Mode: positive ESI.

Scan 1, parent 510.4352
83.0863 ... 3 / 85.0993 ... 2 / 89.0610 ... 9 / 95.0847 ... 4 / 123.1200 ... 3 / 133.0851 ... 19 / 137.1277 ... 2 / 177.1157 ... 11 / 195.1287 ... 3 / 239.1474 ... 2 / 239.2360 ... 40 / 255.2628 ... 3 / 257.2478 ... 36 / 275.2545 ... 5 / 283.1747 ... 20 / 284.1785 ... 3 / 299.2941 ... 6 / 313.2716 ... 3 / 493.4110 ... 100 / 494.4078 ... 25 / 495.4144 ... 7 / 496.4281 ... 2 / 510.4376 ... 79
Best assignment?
Composition C27H60NO7+; not identified further. Confidence 0.99. Elutes at 452 s.
Peaks: m/z 510.4376 C27H60NO7+ (precursor); m/z 494.4078 C26H56NO7+ loss of CH4; m/z 493.4110 C27H57O7+ loss of NH3; m/z 283.1747 C12H27O7+; m/z 257.2478 C16H33O2+; m/z 239.2360 C16H31O+; m/z 177.1157 C11H15NO+•

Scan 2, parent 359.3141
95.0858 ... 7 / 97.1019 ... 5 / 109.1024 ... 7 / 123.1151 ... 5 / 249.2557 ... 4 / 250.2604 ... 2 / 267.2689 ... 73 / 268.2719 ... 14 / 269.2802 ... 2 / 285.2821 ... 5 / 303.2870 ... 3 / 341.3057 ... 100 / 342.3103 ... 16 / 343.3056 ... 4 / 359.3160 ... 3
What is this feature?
Composition C21H43O4+; not identified further. Confidence 1.00. Elutes at 464 s.
Peaks: m/z 359.3160 C21H43O4+ (precursor); m/z 341.3057 C21H41O3+ loss of H2O; m/z 267.2689 C18H35O+ loss of C3H8O3; m/z 249.2557 C18H33+ loss of C3H10O4; m/z 97.1019 C7H13+; m/z 95.0858 C7H11+

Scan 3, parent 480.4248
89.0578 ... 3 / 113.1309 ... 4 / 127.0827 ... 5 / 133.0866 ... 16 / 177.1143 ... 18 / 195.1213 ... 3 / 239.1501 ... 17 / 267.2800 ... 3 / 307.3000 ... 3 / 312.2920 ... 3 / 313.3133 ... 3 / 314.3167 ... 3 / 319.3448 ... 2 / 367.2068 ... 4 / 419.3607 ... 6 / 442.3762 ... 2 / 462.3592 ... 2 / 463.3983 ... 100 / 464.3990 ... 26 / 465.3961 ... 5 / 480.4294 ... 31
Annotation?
Ion C26H58NO6+, likely [M+NH4]+ of C26H54O6; structure open. Confidence 0.96. Elutes at 471 s.
Ranked candidates for C26H54O6 [M+NH4]+: 46% 2-[2-[2-[2-(2-hexadecoxyethoxy)ethoxy]ethoxy]ethoxy]ethanol, CCCCCCCCCCCCCCCCOCCOCCOCCOCCOCCO; 54% none of these
Peaks: m/z 480.4294 C26H58NO6+ (precursor); m/z 463.3983 C26H55O6+ loss of NH3; m/z 239.1501 C10H23O6+

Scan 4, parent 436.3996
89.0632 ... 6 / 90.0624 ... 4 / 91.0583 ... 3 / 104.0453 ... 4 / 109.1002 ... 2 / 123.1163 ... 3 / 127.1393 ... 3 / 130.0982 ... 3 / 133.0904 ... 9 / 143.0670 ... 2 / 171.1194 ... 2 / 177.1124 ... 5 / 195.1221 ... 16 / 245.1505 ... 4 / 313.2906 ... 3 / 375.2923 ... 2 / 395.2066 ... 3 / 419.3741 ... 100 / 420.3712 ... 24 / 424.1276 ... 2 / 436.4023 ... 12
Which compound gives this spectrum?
Composition C24H54NO5+; not identified further. Confidence 1.00. Elutes at 472 s.
Peaks: m/z 436.4023 C24H54NO5+ (precursor); m/z 420.3712 C23H50NO5+ loss of CH4; m/z 419.3741 C24H51O5+ loss of NH3; m/z 195.1221 C8H19O5+

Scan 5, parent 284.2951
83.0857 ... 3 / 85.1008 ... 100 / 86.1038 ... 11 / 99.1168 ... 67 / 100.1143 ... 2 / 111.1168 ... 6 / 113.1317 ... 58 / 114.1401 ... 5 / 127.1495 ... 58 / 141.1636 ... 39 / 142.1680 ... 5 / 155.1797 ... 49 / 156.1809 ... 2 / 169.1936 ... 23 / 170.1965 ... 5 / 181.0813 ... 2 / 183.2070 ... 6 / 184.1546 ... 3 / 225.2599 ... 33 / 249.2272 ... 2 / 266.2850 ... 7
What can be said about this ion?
Composition C18H38NO+; not identified further. Confidence 0.99. Elutes at 474 s.
Peaks: m/z 266.2850 C18H36N+ loss of H2O; m/z 169.1936 C12H25+ loss of C6H13NO; m/z 155.1797 C11H23+ loss of C7H15NO; m/z 141.1636 C10H21+ loss of C8H17NO; m/z 113.1317 C8H17+ loss of C10H21NO; m/z 111.1168 C8H15+ loss of C10H23NO; m/z 99.1168 C7H15+ loss of C11H23NO; m/z 85.1008 C6H13+ loss of C12H25NO

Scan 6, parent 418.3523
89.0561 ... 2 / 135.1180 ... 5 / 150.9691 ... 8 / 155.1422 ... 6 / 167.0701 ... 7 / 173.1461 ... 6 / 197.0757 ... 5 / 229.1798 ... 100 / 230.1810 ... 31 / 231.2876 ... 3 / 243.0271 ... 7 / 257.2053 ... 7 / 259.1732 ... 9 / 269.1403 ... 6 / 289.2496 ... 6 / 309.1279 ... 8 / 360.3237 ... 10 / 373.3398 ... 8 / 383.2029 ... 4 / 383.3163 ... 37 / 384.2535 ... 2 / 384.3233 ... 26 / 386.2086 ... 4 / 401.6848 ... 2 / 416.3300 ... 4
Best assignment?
Ion C23H48NO5+, likely [M+NH4]+ of C23H44O5; structure open. Confidence 0.94. Elutes at 476 s.
Peaks: m/z 383.3163 C23H43O4+ loss of H2O + NH3; m/z 229.1798 C13H25O3+ loss of C10H23NO2; m/z 167.0701 C9H11O3+; m/z 155.1422 C10H19O+

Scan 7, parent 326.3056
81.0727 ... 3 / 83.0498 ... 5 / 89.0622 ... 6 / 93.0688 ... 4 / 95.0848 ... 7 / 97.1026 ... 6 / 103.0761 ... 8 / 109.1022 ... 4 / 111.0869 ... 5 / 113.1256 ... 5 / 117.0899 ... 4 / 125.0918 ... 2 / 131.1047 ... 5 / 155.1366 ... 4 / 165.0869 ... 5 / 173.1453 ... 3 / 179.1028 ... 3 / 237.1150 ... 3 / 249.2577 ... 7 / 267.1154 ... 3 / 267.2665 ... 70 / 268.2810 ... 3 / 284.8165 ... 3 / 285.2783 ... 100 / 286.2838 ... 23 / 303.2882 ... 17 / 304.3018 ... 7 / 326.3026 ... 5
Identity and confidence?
Composition C20H40NO2+; not identified further. Confidence 0.95. Elutes at 484 s.
Peaks: m/z 326.3026 C20H40NO2+ (precursor); m/z 285.2783 C18H37O2+ loss of C2H3N; m/z 267.2665 C18H35O+ loss of C2H5NO; m/z 249.2577 C18H33+ loss of C2H7NO2; m/z 117.0899 C6H13O2+; m/z 103.0761 C5H11O2+; m/z 95.0848 C7H11+; m/z 83.0498 C5H7O+

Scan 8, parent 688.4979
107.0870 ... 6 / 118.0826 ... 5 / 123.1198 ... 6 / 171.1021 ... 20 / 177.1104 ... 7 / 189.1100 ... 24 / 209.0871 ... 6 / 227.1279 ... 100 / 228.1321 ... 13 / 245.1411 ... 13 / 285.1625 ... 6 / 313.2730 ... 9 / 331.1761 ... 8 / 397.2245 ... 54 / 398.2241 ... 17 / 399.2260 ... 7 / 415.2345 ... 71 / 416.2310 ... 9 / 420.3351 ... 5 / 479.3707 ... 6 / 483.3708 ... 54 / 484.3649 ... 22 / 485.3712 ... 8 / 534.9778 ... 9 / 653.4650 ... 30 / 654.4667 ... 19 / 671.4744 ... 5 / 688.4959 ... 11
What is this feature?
Composition C37H70NO10+; not identified further. Confidence 0.96. Elutes at 484 s.
Peaks: m/z 688.4959 C37H70NO10+ (precursor); m/z 671.4744 C37H67O10+ loss of NH3; m/z 654.4667 C37H66O9+•; m/z 653.4650 C37H65O9+ loss of H2O + NH3; m/z 484.3649 C27H50NO6+; m/z 483.3708 C28H51O6+; m/z 479.3707 C29H51O5+; m/z 415.2345 C21H35O8+; m/z 331.1761 C16H27O7+; m/z 313.2730 C19H37O3+; m/z 285.1625 C22H21+; m/z 245.1411 C15H19NO2+•; m/z 227.1279 C12H19O4+; m/z 171.1021 C9H15O3+

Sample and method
Organism: Homo sapiens
MS platform: maXis
Preparation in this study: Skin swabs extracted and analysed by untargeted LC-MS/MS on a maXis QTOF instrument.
Clinical group: healthy
Material: skin swab
Data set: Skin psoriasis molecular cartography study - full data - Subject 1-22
Keywords: Skin, Psoriasis
